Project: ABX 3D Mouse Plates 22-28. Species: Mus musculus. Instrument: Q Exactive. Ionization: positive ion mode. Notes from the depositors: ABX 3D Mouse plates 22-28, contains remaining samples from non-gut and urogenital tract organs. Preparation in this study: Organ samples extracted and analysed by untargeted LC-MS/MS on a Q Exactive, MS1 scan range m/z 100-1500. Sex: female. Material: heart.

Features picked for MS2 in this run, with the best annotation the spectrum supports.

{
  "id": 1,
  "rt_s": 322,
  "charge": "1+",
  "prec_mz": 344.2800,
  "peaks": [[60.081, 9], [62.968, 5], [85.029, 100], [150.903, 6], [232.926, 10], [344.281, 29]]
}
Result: The ion is C19H38NO4+. Class: Fatty Acyls.
Fragment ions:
  m/z 60.081 C3H10N+
  m/z 85.029 C4H5O2+
  m/z 344.281 C19H38NO4+ precursor

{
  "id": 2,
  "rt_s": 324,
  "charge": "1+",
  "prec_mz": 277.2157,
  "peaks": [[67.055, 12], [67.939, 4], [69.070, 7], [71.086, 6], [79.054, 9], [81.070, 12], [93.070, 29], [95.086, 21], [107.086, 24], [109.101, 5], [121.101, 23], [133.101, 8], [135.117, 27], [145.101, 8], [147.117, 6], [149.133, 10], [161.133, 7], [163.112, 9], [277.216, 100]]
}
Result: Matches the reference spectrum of FA 18:3;O: C18H30O3, ion [M+H-H2O]+. Belongs to fatty acid.
Fragment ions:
  m/z 67.055 C5H7+
  m/z 69.070 C5H9+
  m/z 79.054 C6H7+
  m/z 81.070 C6H9+
  m/z 93.070 C7H9+
  m/z 95.086 C7H11+
  m/z 107.086 C8H11+
  m/z 109.101 C8H13+
  m/z 121.101 C9H13+
  m/z 133.101 C10H13+
  m/z 135.117 C10H15+
  m/z 145.101 C11H13+
  m/z 147.117 C11H15+
  m/z 149.133 C11H17+
  m/z 161.133 C12H17+
  m/z 163.112 C11H15O+
  m/z 277.216 C18H29O2+ precursor

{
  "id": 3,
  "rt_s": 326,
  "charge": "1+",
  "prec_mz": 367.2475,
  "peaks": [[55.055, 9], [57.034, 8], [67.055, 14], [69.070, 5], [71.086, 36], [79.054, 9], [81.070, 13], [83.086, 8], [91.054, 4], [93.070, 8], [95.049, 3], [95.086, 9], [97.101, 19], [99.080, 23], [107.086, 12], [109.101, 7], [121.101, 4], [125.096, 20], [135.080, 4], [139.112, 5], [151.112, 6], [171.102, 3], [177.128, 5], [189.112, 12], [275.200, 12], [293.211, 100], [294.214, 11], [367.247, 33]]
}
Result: The ion is C21H35O5+.
Fragment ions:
  m/z 55.055 C4H7+
  m/z 57.034 C3H5O+
  m/z 67.055 C5H7+
  m/z 69.070 C5H9+
  m/z 71.086 C5H11+
  m/z 79.054 C6H7+
  m/z 81.070 C6H9+
  m/z 83.086 C6H11+
  m/z 91.054 C7H7+
  m/z 93.070 C7H9+
  m/z 95.086 C7H11+
  m/z 97.101 C7H13+
  m/z 99.080 C6H11O+
  m/z 107.086 C8H11+
  m/z 109.101 C8H13+
  m/z 125.096 C8H13O+
  m/z 139.112 C9H15O+
  m/z 151.112 C10H15O+
  m/z 177.128 C12H17O+
  m/z 189.112 C9H17O4+
  m/z 275.200 C18H27O2+ (loss of C3H8O3)
  m/z 293.211 C18H29O3+ (loss of C3H6O2)
  m/z 367.247 C21H35O5+ precursor

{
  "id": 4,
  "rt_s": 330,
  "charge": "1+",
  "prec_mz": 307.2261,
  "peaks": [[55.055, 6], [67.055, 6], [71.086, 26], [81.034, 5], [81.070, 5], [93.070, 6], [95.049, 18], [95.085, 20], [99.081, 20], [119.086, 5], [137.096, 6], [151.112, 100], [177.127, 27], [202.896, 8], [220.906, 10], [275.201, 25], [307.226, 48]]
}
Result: Ion formula probably C19H31O3+.
Fragment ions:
  m/z 55.055 C4H7+
  m/z 67.055 C5H7+
  m/z 71.086 C5H11+
  m/z 81.034 C5H5O+
  m/z 81.070 C6H9+
  m/z 93.070 C7H9+
  m/z 95.049 C6H7O+
  m/z 95.085 C7H11+
  m/z 99.081 C6H11O+
  m/z 119.086 C9H11+
  m/z 137.096 C9H13O+
  m/z 151.112 C10H15O+
  m/z 177.127 C12H17O+
  m/z 275.201 C18H27O2+ (loss of CH4O)
  m/z 307.226 C19H31O3+ precursor

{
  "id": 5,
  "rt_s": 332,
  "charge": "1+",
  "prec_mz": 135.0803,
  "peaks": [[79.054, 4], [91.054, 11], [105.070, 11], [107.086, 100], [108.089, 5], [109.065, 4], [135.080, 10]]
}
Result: The ion is C9H11O+. Class: Benzene and substituted derivatives.
Fragment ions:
  m/z 79.054 C6H7+ (loss of C3H4O)
  m/z 91.054 C7H7+ (loss of C2H4O)
  m/z 105.070 C8H9+ (loss of CH2O)
  m/z 107.086 C8H11+ (loss of CO)
  m/z 135.080 C9H11O+ precursor

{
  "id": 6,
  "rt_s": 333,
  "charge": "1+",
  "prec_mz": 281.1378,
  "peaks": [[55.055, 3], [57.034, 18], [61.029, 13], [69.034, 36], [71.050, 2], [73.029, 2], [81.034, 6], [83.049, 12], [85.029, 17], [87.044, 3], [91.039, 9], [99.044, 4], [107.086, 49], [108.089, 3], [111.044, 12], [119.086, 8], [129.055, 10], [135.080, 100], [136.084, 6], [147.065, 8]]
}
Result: The ion is C15H21O5+.
Fragment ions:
  m/z 57.034 C3H5O+
  m/z 61.029 C2H5O2+
  m/z 69.034 C4H5O+
  m/z 81.034 C5H5O+
  m/z 83.049 C5H7O+
  m/z 85.029 C4H5O2+
  m/z 91.039 C3H7O3+
  m/z 99.044 C5H7O2+
  m/z 107.086 C8H11+
  m/z 111.044 C6H7O2+
  m/z 119.086 C9H11+
  m/z 129.055 C6H9O3+
  m/z 135.080 C9H11O+
  m/z 147.065 C6H11O4+
Ranked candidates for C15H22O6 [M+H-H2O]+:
  27% Cc1ccc(C2OC(CO)C(O)C(C(O)CO)O2)cc1C
  9% Cc1ccc(C2OCC(O)C(C(O)C(O)CO)O2)cc1C
  7% Cc1ccc(C2OCC(O)C(C(O)C(O)CO)O2)c(C)c1
  57% something else

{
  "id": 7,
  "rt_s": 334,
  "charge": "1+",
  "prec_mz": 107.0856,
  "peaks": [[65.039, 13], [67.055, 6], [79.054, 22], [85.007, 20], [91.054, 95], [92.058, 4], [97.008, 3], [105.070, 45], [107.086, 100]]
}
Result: The ion is C8H11+.
Fragment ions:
  m/z 65.039 C5H5+ (loss of C3H6)
  m/z 67.055 C5H7+ (loss of C3H4)
  m/z 79.054 C6H7+ (loss of C2H4)
  m/z 91.054 C7H7+ (loss of CH4)
  m/z 107.086 C8H11+ precursor

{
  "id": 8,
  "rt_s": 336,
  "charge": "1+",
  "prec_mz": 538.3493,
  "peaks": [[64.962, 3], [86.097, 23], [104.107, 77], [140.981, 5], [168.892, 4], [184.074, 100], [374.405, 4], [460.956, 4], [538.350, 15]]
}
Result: [M+H]+ of LPC 18:1;O, C26H52NO8P.
Fragment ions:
  m/z 86.097 C5H12N+
  m/z 104.107 C5H14NO+
  m/z 184.074 C5H15NO4P+
  m/z 538.350 C26H53NO8P+ precursor

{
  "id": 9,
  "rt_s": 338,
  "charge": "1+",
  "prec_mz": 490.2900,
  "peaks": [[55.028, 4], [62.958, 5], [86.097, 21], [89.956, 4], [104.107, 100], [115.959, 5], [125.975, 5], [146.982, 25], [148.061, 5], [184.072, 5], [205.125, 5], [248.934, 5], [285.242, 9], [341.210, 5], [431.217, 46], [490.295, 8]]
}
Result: [M+Na]+ of LPC 14:0, C22H46NO7P; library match, given at the level the spectrum supports. (lysophosphatidylcholine).
Fragment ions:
  m/z 86.097 C5H12N+
  m/z 104.107 C5H14NO+
  m/z 146.982 C2H5NaO4P+
  m/z 285.242 C17H33O3+
  m/z 431.217 C19H37NaO7P+ (loss of C3H9N)
  m/z 490.295 C22H46NNaO7P+ precursor

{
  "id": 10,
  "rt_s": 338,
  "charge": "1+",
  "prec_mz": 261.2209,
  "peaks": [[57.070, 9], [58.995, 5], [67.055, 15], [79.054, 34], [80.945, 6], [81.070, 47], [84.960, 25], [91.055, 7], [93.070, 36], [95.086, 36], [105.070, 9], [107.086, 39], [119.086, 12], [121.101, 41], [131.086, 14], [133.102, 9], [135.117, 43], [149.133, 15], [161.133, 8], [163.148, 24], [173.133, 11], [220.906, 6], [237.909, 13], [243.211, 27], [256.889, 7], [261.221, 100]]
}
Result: The ion is C18H29O+.
Fragment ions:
  m/z 57.070 C4H9+
  m/z 67.055 C5H7+
  m/z 79.054 C6H7+
  m/z 81.070 C6H9+
  m/z 91.055 C7H7+
  m/z 93.070 C7H9+
  m/z 95.086 C7H11+
  m/z 105.070 C8H9+
  m/z 107.086 C8H11+
  m/z 119.086 C9H11+
  m/z 121.101 C9H13+
  m/z 131.086 C10H11+
  m/z 133.102 C10H13+
  m/z 135.117 C10H15+
  m/z 149.133 C11H17+
  m/z 161.133 C12H17+
  m/z 163.148 C12H19+ (loss of C6H10O)
  m/z 173.133 C13H17+ (loss of C5H12O)
  m/z 243.211 C18H27+ (loss of H2O)
  m/z 261.221 C18H29O+ precursor

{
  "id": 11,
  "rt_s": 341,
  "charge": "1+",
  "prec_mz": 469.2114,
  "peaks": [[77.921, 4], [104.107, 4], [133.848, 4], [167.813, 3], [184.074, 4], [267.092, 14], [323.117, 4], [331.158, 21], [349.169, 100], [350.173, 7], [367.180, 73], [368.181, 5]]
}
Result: Not annotated.

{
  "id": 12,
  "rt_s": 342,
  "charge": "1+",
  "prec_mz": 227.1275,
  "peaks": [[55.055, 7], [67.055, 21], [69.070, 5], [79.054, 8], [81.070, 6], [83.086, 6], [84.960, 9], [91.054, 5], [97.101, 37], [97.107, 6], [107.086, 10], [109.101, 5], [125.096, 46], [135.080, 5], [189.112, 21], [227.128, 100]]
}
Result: The ion is C12H19O4+.
Fragment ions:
  m/z 55.055 C4H7+
  m/z 67.055 C5H7+
  m/z 69.070 C5H9+
  m/z 79.054 C6H7+
  m/z 81.070 C6H9+
  m/z 83.086 C6H11+
  m/z 91.054 C7H7+
  m/z 97.101 C7H13+
  m/z 107.086 C8H11+
  m/z 109.101 C8H13+
  m/z 125.096 C8H13O+
  m/z 135.080 C9H11O+ (loss of C3H8O3)
  m/z 189.112 C9H17O4+ (loss of C3H2)
  m/z 227.128 C12H19O4+ precursor

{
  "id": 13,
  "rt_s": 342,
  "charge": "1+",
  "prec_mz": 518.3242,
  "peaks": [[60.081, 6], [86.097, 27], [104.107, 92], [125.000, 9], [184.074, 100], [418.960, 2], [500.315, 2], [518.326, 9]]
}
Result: LPC 18:3, C26H48NO7P, [M+H]+; lysophosphatidylcholine by its class-specific fragments. Double-bond position and branching are not determined.
Fragment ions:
  m/z 60.081 C3H10N+
  m/z 86.097 C5H12N+
  m/z 104.107 C5H14NO+
  m/z 125.000 C2H6O4P+
  m/z 184.074 C5H15NO4P+
  m/z 518.326 C26H49NO7P+ precursor

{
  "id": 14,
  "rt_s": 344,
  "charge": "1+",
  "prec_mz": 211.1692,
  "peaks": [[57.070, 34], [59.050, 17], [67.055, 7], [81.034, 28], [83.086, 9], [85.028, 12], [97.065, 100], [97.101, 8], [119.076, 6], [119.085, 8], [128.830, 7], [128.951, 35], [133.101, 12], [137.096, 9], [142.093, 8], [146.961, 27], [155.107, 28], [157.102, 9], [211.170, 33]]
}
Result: Ion C13H23O2+, likely [M+H]+ of C13H22O2; structure open.
Fragment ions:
  m/z 57.070 C4H9+
  m/z 59.050 C3H7O+
  m/z 67.055 C5H7+
  m/z 81.034 C5H5O+
  m/z 83.086 C6H11+
  m/z 85.028 C4H5O2+
  m/z 97.065 C6H9O+
  m/z 97.101 C7H13+
  m/z 133.101 C10H13+ (loss of C3H10O2)
  m/z 137.096 C9H13O+ (loss of C4H10O)
  m/z 155.107 C9H15O2+ (loss of C4H8)
  m/z 211.170 C13H23O2+ precursor

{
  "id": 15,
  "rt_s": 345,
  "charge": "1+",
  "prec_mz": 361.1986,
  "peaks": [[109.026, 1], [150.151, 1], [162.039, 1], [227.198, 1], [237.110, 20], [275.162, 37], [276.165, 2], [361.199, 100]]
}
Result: Ion C19H30NaO5+, likely [M+Na]+ of C19H30O5; structure open.
Fragment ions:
  m/z 237.110 C11H18NaO4+
  m/z 275.162 C15H24NaO3+ (loss of C4H6O2)
  m/z 361.199 C19H30NaO5+ precursor

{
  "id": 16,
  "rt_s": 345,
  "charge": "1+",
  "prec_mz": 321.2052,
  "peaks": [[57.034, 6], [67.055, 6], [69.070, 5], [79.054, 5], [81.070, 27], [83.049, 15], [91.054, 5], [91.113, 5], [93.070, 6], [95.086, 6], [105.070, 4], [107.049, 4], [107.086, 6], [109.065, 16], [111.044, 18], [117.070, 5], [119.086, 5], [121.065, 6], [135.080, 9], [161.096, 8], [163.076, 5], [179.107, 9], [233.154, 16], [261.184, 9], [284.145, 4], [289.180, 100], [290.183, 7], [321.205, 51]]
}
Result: The ion is C19H29O4+.
Fragment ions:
  m/z 57.034 C3H5O+
  m/z 67.055 C5H7+
  m/z 69.070 C5H9+
  m/z 79.054 C6H7+
  m/z 81.070 C6H9+
  m/z 83.049 C5H7O+
  m/z 91.054 C7H7+
  m/z 93.070 C7H9+
  m/z 95.086 C7H11+
  m/z 105.070 C8H9+
  m/z 107.049 C7H7O+
  m/z 107.086 C8H11+
  m/z 109.065 C7H9O+
  m/z 111.044 C6H7O2+
  m/z 117.070 C9H9+
  m/z 119.086 C9H11+
  m/z 121.065 C8H9O+
  m/z 135.080 C9H11O+
  m/z 161.096 C11H13O+
  m/z 163.076 C10H11O2+
  m/z 179.107 C11H15O2+
  m/z 233.154 C15H21O2+ (loss of C4H8O2)
  m/z 261.184 C17H25O2+ (loss of C2H4O2)
  m/z 289.180 C18H25O3+ (loss of CH4O)
  m/z 321.205 C19H29O4+ precursor
Ranked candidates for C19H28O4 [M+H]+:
  11% CCC(=O)C=CC1=C(CCCCCCCC(=O)OC)C(=O)CC1
  8% CCC1=C(C=CC(=O)CCCCCCCC(=O)OC)CCC1=O
  81% something else

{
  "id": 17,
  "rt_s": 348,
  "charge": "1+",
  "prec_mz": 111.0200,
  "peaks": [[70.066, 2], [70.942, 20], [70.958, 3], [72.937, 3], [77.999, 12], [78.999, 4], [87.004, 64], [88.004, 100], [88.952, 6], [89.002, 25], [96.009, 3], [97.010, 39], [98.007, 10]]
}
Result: Not annotated.

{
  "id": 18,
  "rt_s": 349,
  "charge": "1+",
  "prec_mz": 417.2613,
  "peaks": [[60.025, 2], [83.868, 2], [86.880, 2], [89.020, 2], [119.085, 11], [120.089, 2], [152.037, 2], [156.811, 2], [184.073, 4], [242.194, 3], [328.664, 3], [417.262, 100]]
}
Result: Not annotated.

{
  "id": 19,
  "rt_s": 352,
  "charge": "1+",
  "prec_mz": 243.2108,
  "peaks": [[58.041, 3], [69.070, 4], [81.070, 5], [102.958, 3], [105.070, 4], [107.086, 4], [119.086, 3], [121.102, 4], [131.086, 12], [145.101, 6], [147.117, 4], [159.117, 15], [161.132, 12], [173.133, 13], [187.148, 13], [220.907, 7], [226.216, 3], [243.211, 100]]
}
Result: The ion is C18H27+.
Fragment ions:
  m/z 69.070 C5H9+
  m/z 81.070 C6H9+
  m/z 105.070 C8H9+
  m/z 107.086 C8H11+
  m/z 119.086 C9H11+
  m/z 121.102 C9H13+
  m/z 131.086 C10H11+
  m/z 145.101 C11H13+ (loss of C7H14)
  m/z 147.117 C11H15+ (loss of C7H12)
  m/z 159.117 C12H15+ (loss of C6H12)
  m/z 161.132 C12H17+ (loss of C6H10)
  m/z 173.133 C13H17+ (loss of C5H10)
  m/z 187.148 C14H19+ (loss of C4H8)
  m/z 243.211 C18H27+ precursor
Ranked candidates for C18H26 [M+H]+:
  10% octadeca-8,10-dien-6,12-diyne, CCCCCC#CC=CC=CC#CCCCCC
  90% something else

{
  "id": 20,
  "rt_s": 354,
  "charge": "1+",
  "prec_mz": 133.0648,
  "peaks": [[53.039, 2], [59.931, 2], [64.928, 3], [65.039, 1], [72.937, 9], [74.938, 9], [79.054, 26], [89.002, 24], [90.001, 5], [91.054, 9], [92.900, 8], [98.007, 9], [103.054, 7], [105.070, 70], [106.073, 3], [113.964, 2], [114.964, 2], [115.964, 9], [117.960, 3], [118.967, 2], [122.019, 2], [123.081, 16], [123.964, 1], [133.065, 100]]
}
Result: The ion is C9H9O+. Class: Benzene and substituted derivatives.
Fragment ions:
  m/z 79.054 C6H7+ (loss of C3H2O)
  m/z 91.054 C7H7+ (loss of C2H2O)
  m/z 103.054 C8H7+ (loss of CH2O)
  m/z 105.070 C8H9+ (loss of CO)
  m/z 133.065 C9H9O+ precursor

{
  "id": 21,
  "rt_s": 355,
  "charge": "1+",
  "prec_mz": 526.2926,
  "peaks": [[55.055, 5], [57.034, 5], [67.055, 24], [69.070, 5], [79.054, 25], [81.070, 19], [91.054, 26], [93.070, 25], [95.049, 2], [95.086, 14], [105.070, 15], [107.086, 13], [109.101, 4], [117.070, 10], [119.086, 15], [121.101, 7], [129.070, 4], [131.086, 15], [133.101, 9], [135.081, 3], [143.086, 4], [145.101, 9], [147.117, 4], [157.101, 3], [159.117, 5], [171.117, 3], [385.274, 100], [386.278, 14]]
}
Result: Level 3: LPE 22:6 | C27H44NO7P | [M+H]+. The chain is known only by its carbons and double bonds.
Fragment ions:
  m/z 55.055 C4H7+
  m/z 57.034 C3H5O+
  m/z 67.055 C5H7+
  m/z 69.070 C5H9+
  m/z 79.054 C6H7+
  m/z 81.070 C6H9+
  m/z 91.054 C7H7+
  m/z 93.070 C7H9+
  m/z 95.086 C7H11+
  m/z 105.070 C8H9+
  m/z 107.086 C8H11+
  m/z 117.070 C9H9+
  m/z 119.086 C9H11+
  m/z 121.101 C9H13+
  m/z 129.070 C10H9+
  m/z 131.086 C10H11+
  m/z 133.101 C10H13+
  m/z 143.086 C11H11+
  m/z 145.101 C11H13+
  m/z 147.117 C11H15+
  m/z 159.117 C12H15+
  m/z 385.274 C25H37O3+

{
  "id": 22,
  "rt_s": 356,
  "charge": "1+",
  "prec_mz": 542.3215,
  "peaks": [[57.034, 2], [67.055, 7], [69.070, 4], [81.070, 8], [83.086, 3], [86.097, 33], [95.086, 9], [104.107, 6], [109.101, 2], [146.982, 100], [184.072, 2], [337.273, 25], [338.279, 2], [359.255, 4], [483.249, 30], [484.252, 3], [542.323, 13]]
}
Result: Ion C26H50NNaO7P+, likely [M+Na]+ of C26H50NO7P; structure open. Class: Glycerophospholipids.
Fragment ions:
  m/z 67.055 C5H7+
  m/z 81.070 C6H9+
  m/z 86.097 C5H12N+
  m/z 95.086 C7H11+
  m/z 104.107 C5H14NO+
  m/z 146.982 C2H5NaO4P+
  m/z 337.273 C21H37O3+
  m/z 483.249 C23H41NaO7P+ (loss of C3H9N)
  m/z 542.323 C26H50NNaO7P+ precursor
